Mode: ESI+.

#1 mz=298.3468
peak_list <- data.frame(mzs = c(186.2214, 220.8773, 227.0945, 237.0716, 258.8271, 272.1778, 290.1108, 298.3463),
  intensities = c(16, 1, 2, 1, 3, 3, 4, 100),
  label = c("C12H28N+", NA, NA, NA, NA, NA, NA, "precursor"))
-> The ion is C20H44N+. (p = 0.91). Observed at 6.9 min.

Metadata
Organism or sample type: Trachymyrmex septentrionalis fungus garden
Instrument: maXis
Method: C18 reversed phase, ESI, maXis Q-TOF
Extract: dichloromethane/methanol
Material: fungus garden
Project: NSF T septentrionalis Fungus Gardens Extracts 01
